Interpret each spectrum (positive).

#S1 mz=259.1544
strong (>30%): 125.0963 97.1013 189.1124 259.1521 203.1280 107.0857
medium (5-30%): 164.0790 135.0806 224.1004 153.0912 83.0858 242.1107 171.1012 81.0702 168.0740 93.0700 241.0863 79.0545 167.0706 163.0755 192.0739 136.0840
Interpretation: Assigned ions: 203.1280 C10H19O4+, 189.1124 C9H17O4+, 135.0806 C9H11O+, 125.0963 C8H13O+, 107.0857 C8H11+, 97.1013 C7H13+. Composition C13H23O5+; not identified further. RT 372 s.

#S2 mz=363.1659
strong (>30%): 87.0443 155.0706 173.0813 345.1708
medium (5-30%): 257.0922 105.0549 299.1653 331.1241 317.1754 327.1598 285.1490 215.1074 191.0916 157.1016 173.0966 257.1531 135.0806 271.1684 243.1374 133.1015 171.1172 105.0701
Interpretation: Assigned ions: 173.0813 C8H13O4+, 155.0706 C8H11O3+, 87.0443 C4H7O2+. C16H27O9+; most likely C16H26O9 as [M+H]+. No structure assigned. Likely class: Carboxylic acids and derivatives. RT 373 s.
Candidates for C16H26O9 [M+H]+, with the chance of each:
- CC(O)CC(=O)OC(C)CC(=O)OC(C)CC(=O)OC(C)CC(=O)O: 50%
- not listed: 50%

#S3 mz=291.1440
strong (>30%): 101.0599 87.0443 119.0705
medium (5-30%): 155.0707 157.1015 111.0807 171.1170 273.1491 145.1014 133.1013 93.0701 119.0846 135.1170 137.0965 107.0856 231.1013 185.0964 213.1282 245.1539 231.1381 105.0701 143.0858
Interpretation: C13H23O7+; most likely C13H22O7 as [M+H]+. No structure assigned. RT 374 s.

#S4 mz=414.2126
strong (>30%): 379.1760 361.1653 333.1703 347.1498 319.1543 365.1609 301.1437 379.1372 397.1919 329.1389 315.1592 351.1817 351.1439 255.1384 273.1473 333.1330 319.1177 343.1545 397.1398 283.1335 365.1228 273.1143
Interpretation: C20H32NO8+; most likely C20H28O8 as [M+NH4]+. No structure assigned. RT 375 s.

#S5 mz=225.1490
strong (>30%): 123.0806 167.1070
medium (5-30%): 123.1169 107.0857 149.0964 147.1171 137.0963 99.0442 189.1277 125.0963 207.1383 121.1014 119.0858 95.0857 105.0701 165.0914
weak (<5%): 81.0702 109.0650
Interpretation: Composition C13H21O3+; not identified further. RT 376 s.

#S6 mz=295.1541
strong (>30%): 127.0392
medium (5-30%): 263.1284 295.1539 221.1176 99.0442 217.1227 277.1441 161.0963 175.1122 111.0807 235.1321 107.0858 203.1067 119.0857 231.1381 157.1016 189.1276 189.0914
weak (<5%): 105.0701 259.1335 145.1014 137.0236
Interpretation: Composition C16H23O5+; not identified further. RT 378 s.

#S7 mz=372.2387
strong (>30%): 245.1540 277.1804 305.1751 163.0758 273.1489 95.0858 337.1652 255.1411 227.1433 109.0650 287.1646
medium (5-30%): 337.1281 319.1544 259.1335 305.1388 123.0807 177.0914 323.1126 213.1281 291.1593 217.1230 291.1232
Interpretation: Fragment formulas: 277.1804 C17H25O3+, 245.1540 C16H21O2+. C19H34NO6+; most likely C19H30O6 as [M+NH4]+. No structure assigned. RT 378 s.

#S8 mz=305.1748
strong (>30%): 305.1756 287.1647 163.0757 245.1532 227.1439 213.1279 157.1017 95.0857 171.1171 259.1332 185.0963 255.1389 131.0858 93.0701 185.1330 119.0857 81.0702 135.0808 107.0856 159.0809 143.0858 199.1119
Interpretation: Peaks explained: 287.1647 C18H23O3+, 245.1532 C16H21O2+, 227.1439 C16H19O+, 213.1279 C15H17O+, 163.0757 C10H11O2+, 157.1017 C12H13+. Composition C18H25O4+; not identified further. RT 379 s.

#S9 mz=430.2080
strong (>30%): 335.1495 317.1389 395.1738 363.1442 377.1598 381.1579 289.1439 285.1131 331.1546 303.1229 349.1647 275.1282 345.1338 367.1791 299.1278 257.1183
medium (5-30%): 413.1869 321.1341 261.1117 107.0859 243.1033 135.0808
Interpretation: C20H32NO9+; most likely C20H28O9 as [M+NH4]+. No structure assigned. RT 379 s.

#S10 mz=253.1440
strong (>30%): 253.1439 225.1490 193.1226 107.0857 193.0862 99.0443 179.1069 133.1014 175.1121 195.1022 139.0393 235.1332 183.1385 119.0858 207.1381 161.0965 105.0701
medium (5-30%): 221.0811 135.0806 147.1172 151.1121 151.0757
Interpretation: Composition C14H21O4+; not identified further. RT 381 s.

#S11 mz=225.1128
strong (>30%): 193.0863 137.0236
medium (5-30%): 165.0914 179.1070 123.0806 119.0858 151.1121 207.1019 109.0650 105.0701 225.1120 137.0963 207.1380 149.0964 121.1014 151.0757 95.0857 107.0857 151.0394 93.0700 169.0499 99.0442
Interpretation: Assigned ions: 193.0863 C11H13O3+, 179.1070 C11H15O2+, 165.0914 C10H13O2+, 137.0236 C7H5O3+, 123.0806 C8H11O+, 119.0858 C9H11+. Composition C12H17O4+; not identified further. RT 382 s.

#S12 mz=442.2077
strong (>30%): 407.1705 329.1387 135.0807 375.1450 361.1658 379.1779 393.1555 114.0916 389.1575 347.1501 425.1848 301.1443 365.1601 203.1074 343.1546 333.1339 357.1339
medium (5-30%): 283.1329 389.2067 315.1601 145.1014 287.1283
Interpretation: Fragment formulas: 407.1705 C21H27O8+, 329.1387 C19H21O5+, 135.0807 C9H11O+. Composition C21H32NO9+; not identified further. RT 382 s.

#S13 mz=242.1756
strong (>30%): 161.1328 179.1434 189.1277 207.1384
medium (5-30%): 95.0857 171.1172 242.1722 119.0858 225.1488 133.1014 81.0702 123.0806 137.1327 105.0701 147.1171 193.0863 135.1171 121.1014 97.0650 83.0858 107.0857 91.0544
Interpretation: Composition C13H24NO3+; not identified further. RT 383 s.

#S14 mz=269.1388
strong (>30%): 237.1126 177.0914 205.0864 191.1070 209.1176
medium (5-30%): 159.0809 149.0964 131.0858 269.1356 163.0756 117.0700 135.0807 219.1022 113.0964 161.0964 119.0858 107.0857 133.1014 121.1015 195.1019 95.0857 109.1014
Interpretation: Main product ions: 237.1126 C13H17O4+, 205.0864 C12H13O3+, 177.0914 C11H13O2+. C14H21O5+; most likely C14H20O5 as [M+H]+. No structure assigned. RT 383 s.

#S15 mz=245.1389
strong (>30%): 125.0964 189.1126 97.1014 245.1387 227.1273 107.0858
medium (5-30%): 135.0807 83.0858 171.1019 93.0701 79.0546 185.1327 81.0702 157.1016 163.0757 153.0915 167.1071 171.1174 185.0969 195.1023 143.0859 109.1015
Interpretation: Composition C12H21O5+; not identified further. RT 385 s.

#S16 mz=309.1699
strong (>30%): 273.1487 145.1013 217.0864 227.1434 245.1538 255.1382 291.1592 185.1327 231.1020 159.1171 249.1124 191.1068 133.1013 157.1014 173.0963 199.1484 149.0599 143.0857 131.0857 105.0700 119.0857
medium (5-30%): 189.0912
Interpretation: Assigned ions: 291.1592 C17H23O4+, 273.1487 C17H21O3+, 255.1382 C17H19O2+, 245.1538 C16H21O2+, 227.1434 C16H19O+, 145.1013 C11H13+. Composition C17H25O5+; not identified further. RT 385 s.

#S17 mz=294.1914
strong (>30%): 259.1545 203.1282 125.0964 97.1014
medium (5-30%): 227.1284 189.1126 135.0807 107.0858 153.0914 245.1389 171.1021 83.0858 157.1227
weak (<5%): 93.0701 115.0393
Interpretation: C13H28NO6+; most likely C13H24O6 as [M+NH4]+. No structure assigned. RT 386 s.
Candidates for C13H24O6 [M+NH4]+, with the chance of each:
- 9-O-(2,3-dihydroxypropyl) 1-O-methyl nonanedioate, COC(=O)CCCCCCCC(=O)OCC(O)CO (in silico): 9%
- COC(=O)CCCCCCCC(=O)OC(CO)CO (in silico): 3%
- not listed: 88%

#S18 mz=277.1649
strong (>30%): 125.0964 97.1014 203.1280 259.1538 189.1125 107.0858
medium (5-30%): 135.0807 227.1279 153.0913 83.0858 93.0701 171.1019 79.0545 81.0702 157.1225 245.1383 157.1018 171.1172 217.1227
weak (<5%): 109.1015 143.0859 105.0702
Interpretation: C13H25O6+; most likely C13H24O6 as [M+H]+. No structure assigned. RT 386 s.
Candidates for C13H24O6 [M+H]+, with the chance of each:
- 9-O-(2,3-dihydroxypropyl) 1-O-methyl nonanedioate, COC(=O)CCCCCCCC(=O)OCC(O)CO (in silico): 7%
- not listed: 93%

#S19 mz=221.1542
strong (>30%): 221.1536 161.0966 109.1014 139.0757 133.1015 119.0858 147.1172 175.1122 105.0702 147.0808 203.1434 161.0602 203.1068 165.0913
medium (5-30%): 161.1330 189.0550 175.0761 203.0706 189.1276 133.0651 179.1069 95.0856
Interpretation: Peaks explained: 161.0966 C11H13O+, 139.0757 C8H11O2+, 133.1015 C10H13+, 109.1014 C8H13+. Composition C14H21O2+; not identified further. RT 386 s.

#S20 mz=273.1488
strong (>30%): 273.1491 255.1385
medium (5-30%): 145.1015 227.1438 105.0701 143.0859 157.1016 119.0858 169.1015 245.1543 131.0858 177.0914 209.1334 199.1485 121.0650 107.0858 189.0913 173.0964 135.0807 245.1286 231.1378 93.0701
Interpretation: Composition C17H21O3+; not identified further. RT 387 s.

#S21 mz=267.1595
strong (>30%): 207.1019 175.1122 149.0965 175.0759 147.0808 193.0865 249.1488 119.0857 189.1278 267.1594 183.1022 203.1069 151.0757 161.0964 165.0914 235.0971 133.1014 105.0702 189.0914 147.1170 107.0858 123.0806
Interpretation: Composition C15H23O4+; not identified further. RT 388 s.

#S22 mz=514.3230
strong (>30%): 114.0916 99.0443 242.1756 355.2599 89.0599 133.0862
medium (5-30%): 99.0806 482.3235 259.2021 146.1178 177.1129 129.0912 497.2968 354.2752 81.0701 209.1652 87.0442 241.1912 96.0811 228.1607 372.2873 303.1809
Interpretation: Fragment formulas: 242.1756 C13H24NO3+, 133.0862 C6H13O3+, 99.0443 C5H7O2+, 89.0599 C4H9O2+. Composition C23H48NO11+; not identified further. RT 389 s.

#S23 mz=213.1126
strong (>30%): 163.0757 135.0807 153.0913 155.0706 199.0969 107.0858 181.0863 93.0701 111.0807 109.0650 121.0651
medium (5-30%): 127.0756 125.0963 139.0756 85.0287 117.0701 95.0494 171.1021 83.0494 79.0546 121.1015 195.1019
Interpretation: Composition C11H17O4+; not identified further. RT 390 s.

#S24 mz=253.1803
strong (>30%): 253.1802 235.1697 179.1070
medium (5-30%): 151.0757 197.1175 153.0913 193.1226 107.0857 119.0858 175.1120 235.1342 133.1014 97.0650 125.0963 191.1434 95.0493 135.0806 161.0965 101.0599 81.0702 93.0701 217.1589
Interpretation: C15H25O3+; most likely C15H24O3 as [M+H]+. No structure assigned. RT 391 s.

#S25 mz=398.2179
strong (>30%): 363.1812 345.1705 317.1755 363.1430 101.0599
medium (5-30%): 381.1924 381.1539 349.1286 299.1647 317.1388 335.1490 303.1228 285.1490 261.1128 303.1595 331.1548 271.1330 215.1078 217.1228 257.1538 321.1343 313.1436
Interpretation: Fragment formulas: 363.1812 C20H27O6+, 345.1705 C20H25O5+. C20H32NO7+; most likely C20H28O7 as [M+NH4]+. No structure assigned. RT 392 s.

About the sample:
Source given for the study: environmental samples
MS platform: Q Exactive
Study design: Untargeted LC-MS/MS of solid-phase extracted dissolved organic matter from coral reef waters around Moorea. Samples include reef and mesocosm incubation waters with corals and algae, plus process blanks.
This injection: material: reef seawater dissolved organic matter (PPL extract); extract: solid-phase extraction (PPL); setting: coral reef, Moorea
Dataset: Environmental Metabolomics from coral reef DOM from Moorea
